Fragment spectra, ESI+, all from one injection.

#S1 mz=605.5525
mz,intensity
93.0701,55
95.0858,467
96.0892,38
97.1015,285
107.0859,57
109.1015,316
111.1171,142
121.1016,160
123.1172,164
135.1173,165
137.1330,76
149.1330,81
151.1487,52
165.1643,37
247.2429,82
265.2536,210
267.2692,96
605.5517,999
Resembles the [M+H-H2O]+ spectrum of DG 34:1 (m/z 577.5190); the precursor differs by +C2H4. Ion formula C39H73O4+. The link is tentative. RT 17.6 min.
Annotated peaks: 605.5517 C39H73O4+ precursor; 267.2692 C18H35O+; 265.2536 C18H33O+; 247.2429 C18H31+; 165.1643 C12H21+; 151.1487 C11H19+; 149.1330 C11H17+; 137.1330 C10H17+; 135.1173 C10H15+; 123.1172 C9H15+; 121.1016 C9H13+; 111.1171 C8H15+; 109.1015 C8H13+; 107.0859 C8H11+; 97.1015 C7H13+; 95.0858 C7H11+; 93.0701 C7H9+

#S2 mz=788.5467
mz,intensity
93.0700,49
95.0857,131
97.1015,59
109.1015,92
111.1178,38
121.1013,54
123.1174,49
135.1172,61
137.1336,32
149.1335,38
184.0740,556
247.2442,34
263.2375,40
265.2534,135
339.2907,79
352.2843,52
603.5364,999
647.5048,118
Lipid: PS 36:2 (C42H78NO10P, [M+H]+). Only the total of carbons and double bonds is known. RT 17.7 min.
Annotated peaks: 647.5048 C36H72O7P+; 603.5364 C39H71O4+; 339.2907 C21H39O3+; 265.2534 C18H33O+; 263.2375 C18H31O+; 135.1172 C10H15+; 123.1174 C9H15+; 121.1013 C9H13+; 109.1015 C8H13+; 97.1015 C7H13+; 95.0857 C7H11+; 93.0700 C7H9+

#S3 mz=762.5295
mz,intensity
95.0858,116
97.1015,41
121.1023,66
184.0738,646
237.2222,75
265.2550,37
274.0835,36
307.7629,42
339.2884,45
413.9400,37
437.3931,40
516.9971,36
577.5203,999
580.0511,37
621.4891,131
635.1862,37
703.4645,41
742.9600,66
Fragments are those of a phosphatidylserine. Mass fits PS 34:1, C40H76NO10P, as [M+H]+. RT 17.7 min.
Annotated peaks: 621.4891 C34H70O7P+; 577.5203 C37H69O4+; 237.2222 C16H29O+; 121.1023 C9H13+; 97.1015 C7H13+; 95.0858 C7H11+

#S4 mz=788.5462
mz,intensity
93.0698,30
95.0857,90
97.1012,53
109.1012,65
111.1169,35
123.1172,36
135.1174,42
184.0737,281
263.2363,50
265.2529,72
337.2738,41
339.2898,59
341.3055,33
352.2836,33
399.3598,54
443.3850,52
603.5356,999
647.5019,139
Lipid: PS 36:2 (C42H78NO10P, [M+H]+). Only the total of carbons and double bonds is known. RT 17.8 min.
Annotated peaks: 647.5019 C36H72O7P+; 603.5356 C39H71O4+; 339.2898 C21H39O3+; 337.2738 C21H37O3+; 265.2529 C18H33O+; 135.1174 C10H15+; 109.1012 C8H13+; 97.1012 C7H13+; 95.0857 C7H11+

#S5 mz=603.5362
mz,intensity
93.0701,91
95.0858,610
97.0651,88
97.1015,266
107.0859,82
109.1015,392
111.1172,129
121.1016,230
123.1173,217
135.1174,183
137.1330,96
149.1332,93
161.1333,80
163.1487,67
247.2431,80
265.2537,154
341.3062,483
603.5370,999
Ion formula C39H71O4+; adduct and structure open. Class: Glycerolipids. (p = 1.00). RT 17.9 min.
Annotated peaks: 603.5370 C39H71O4+ precursor; 341.3062 C21H41O3+; 265.2537 C18H33O+; 247.2431 C18H31+; 163.1487 C12H19+; 161.1333 C12H17+; 149.1332 C11H17+; 137.1330 C10H17+; 135.1174 C10H15+; 123.1173 C9H15+; 121.1016 C9H13+; 111.1172 C8H15+; 109.1015 C8H13+; 107.0859 C8H11+; 97.1015 C7H13+; 97.0651 C6H9O+; 95.0858 C7H11+; 93.0701 C7H9+

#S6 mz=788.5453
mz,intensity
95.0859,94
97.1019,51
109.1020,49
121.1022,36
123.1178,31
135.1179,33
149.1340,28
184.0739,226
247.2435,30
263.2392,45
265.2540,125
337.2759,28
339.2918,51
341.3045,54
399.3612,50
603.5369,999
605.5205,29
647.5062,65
[M+H]+ of PS 36:2, C42H78NO10P (rule-based lipid annotation). RT 18.0 min.
Annotated peaks: 603.5369 C39H71O4+; 265.2540 C18H33O+; 109.1020 C8H13+; 97.1019 C7H13+; 95.0859 C7H11+

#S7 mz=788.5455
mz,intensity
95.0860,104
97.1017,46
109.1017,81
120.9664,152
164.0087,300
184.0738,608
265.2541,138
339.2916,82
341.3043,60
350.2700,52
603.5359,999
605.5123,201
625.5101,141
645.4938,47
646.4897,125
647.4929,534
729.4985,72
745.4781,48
PS 36:2, C42H78NO10P, [M+H]+; phosphatidylserine by its class-specific fragments. RT 18.1 min.
Annotated peaks: 625.5101 C40H67NO4+•; 603.5359 C39H71O4+; 350.2700 C21H36NO3+; 339.2916 C21H39O3+; 265.2541 C18H33O+; 109.1017 C8H13+; 97.1017 C7H13+; 95.0860 C7H11+

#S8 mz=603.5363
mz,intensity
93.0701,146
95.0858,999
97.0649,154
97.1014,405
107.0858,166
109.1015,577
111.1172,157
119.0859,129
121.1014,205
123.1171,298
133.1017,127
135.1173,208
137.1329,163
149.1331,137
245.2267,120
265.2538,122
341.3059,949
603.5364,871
Ion formula C39H71O4+; adduct and structure open. Class: Glycerolipids. (p = 1.00). RT 18.2 min.
Annotated peaks: 603.5364 C39H71O4+ precursor; 341.3059 C21H41O3+; 265.2538 C18H33O+; 245.2267 C18H29+; 149.1331 C11H17+; 137.1329 C10H17+; 135.1173 C10H15+; 133.1017 C10H13+; 123.1171 C9H15+; 121.1014 C9H13+; 119.0859 C9H11+; 111.1172 C8H15+; 109.1015 C8H13+; 107.0858 C8H11+; 97.1014 C7H13+; 97.0649 C6H9O+; 95.0858 C7H11+; 93.0701 C7H9+

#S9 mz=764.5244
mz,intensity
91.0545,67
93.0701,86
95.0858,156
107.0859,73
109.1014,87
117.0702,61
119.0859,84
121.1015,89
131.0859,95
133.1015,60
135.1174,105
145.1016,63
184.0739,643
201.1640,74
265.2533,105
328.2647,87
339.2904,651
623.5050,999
Ion formula C43H75NO8P+; adduct and structure open. Class: Glycerophospholipids. (p = 0.99). RT 18.3 min.
Annotated peaks: 623.5050 C41H67O4+; 339.2904 C21H39O3+; 328.2647 C22H34NO+; 265.2533 C18H33O+; 201.1640 C15H21+; 184.0739 C5H15NO4P+; 145.1016 C11H13+; 135.1174 C10H15+; 133.1015 C10H13+; 131.0859 C10H11+; 121.1015 C9H13+; 119.0859 C9H11+; 117.0702 C9H9+; 109.1014 C8H13+; 107.0859 C8H11+; 95.0858 C7H11+; 93.0701 C7H9+; 91.0545 C7H7+

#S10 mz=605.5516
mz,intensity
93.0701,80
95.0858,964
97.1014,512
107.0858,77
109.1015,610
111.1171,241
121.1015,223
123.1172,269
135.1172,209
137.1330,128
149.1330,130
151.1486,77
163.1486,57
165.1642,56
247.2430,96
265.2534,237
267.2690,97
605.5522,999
C39H73O4+; most likely C39H74O5 as [M+H-H2O]+. No structure assigned. Class: Glycerolipids. (p = 0.95). RT 18.7 min.
Annotated peaks: 605.5522 C39H73O4+ precursor; 267.2690 C18H35O+; 265.2534 C18H33O+; 247.2430 C18H31+; 165.1642 C12H21+; 163.1486 C12H19+; 151.1486 C11H19+; 149.1330 C11H17+; 137.1330 C10H17+; 135.1172 C10H15+; 123.1172 C9H15+; 121.1015 C9H13+; 111.1171 C8H15+; 109.1015 C8H13+; 107.0858 C8H11+; 97.1014 C7H13+; 95.0858 C7H11+; 93.0701 C7H9+

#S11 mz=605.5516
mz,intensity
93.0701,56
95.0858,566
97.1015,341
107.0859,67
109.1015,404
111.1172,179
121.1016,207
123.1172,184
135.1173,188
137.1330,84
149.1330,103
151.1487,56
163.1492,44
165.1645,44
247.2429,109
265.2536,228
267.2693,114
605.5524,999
C39H73O4+; most likely C39H74O5 as [M+H-H2O]+. No structure assigned. Class: Glycerolipids. (p = 0.95). RT 19.0 min.
Annotated peaks: 605.5524 C39H73O4+ precursor; 267.2693 C18H35O+; 265.2536 C18H33O+; 247.2429 C18H31+; 165.1645 C12H21+; 163.1492 C12H19+; 151.1487 C11H19+; 149.1330 C11H17+; 137.1330 C10H17+; 135.1173 C10H15+; 123.1172 C9H15+; 121.1016 C9H13+; 111.1172 C8H15+; 109.1015 C8H13+; 107.0859 C8H11+; 97.1015 C7H13+; 95.0858 C7H11+; 93.0701 C7H9+

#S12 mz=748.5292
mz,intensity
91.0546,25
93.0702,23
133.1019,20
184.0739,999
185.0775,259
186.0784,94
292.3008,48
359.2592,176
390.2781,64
Ion formula C43H75NO7P+; adduct and structure open. Class: Glycerophospholipids. (p = 0.96). RT 19.2 min.
Annotated peaks: 390.2781 C20H41NO4P+; 359.2592 C23H35O3+; 292.3008 C20H38N+; 184.0739 C5H15NO4P+

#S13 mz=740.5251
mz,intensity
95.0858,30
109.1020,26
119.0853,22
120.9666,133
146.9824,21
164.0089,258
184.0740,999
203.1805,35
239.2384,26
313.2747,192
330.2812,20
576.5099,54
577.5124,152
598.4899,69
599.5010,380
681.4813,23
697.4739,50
Ion formula C41H75NO8P+; adduct and structure open. Class: Glycerophospholipids. (p = 1.00). RT 19.4 min.
Annotated peaks: 313.2747 C19H37O3+; 184.0740 C5H15NO4P+

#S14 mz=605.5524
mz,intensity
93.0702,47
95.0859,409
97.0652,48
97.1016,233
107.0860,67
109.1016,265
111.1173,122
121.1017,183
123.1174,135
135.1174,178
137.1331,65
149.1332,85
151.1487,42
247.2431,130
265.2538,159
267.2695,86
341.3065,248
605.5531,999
C39H73O4+; most likely C39H74O5 as [M+H-H2O]+. No structure assigned. Class: Glycerolipids. (p = 0.95). RT 19.5 min.
Annotated peaks: 605.5531 C39H73O4+ precursor; 341.3065 C21H41O3+; 267.2695 C18H35O+; 265.2538 C18H33O+; 247.2431 C18H31+; 151.1487 C11H19+; 149.1332 C11H17+; 137.1331 C10H17+; 135.1174 C10H15+; 123.1174 C9H15+; 121.1017 C9H13+; 111.1173 C8H15+; 109.1016 C8H13+; 107.0860 C8H11+; 97.1016 C7H13+; 97.0652 C6H9O+; 95.0859 C7H11+; 93.0702 C7H9+

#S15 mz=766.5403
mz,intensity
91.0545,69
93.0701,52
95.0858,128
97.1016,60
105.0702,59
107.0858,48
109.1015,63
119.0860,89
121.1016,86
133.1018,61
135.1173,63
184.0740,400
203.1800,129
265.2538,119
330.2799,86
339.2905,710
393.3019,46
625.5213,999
Ion formula C43H77NO8P+; adduct and structure open. Class: Glycerophospholipids. (p = 1.00). RT 19.6 min.
Annotated peaks: 625.5213 C41H69O4+; 393.3019 C24H41O4+; 339.2905 C21H39O3+; 330.2799 C22H36NO+; 265.2538 C18H33O+; 203.1800 C15H23+; 184.0740 C5H15NO4P+; 135.1173 C10H15+; 133.1018 C10H13+; 121.1016 C9H13+; 119.0860 C9H11+; 109.1015 C8H13+; 107.0858 C8H11+; 105.0702 C8H9+; 97.1016 C7H13+; 95.0858 C7H11+; 93.0701 C7H9+; 91.0545 C7H7+

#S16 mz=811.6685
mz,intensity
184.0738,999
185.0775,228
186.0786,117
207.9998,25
SM 42:3;O2, C47H91N2O6P, [M+H]+; sphingomyelin by its class-specific fragments. Sum composition; the individual chains are not resolved. RT 19.6 min.
Annotated peaks: 184.0738 C5H15NO4P+

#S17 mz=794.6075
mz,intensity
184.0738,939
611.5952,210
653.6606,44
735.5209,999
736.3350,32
Lipid: PC O-38:5 (C46H84NO7P, [M+H]+). RT 20.2 min.
Annotated peaks: 184.0738 C5H15NO4P+

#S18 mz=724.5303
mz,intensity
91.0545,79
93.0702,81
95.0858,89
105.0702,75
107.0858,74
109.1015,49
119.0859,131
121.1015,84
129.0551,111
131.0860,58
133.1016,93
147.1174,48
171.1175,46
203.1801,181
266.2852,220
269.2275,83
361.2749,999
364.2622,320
Ion formula C41H75NO7P+; adduct and structure open. Class: Glycerophospholipids. (p = 1.00). RT 20.3 min.
Annotated peaks: 364.2622 C18H39NO4P+; 361.2749 C23H37O3+; 269.2275 C20H29+; 266.2852 C18H36N+; 203.1801 C15H23+; 171.1175 C13H15+; 147.1174 C11H15+; 133.1016 C10H13+; 131.0860 C10H11+; 129.0551 C6H9O3+; 121.1015 C9H13+; 119.0859 C9H11+; 109.1015 C8H13+; 107.0858 C8H11+; 105.0702 C8H9+; 95.0858 C7H11+; 93.0702 C7H9+; 91.0545 C7H7+

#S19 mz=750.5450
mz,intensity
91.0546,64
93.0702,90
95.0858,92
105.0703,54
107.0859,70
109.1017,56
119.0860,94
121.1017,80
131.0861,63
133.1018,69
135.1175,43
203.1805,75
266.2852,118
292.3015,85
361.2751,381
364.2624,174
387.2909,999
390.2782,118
Ion formula C43H77NO7P+; adduct and structure open. Class: Glycerophospholipids. (p = 1.00). RT 20.5 min.
Annotated peaks: 390.2782 C20H41NO4P+; 387.2909 C25H39O3+; 364.2624 C18H39NO4P+; 361.2751 C23H37O3+; 292.3015 C20H38N+; 266.2852 C18H36N+; 203.1805 C15H23+; 135.1175 C10H15+; 133.1018 C10H13+; 131.0861 C10H11+; 121.1017 C9H13+; 119.0860 C9H11+; 109.1017 C8H13+; 107.0859 C8H11+; 105.0703 C8H9+; 95.0858 C7H11+; 93.0702 C7H9+; 91.0546 C7H7+

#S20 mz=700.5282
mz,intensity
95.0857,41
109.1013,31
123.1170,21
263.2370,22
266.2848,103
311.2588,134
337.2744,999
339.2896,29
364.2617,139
PE O-34:3, C39H74NO7P, [M+H]+ (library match). Belongs to ether phosphatidylethanolamine. RT 20.7 min.
Annotated peaks: 364.2617 C18H39NO4P+; 339.2896 C21H39O3+; 337.2744 C21H37O3+; 311.2588 C19H35O3+; 266.2848 C18H36N+; 263.2370 C18H31O+; 123.1170 C9H15+; 109.1013 C8H13+; 95.0857 C7H11+

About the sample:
Source: Homo sapiens
Mass spectrometer: LTQ Orbitrap Velos
Strain: HEK293T
Material: cells
Treatment: viral protein NSP5 plasmid
Time: 48 h
Study: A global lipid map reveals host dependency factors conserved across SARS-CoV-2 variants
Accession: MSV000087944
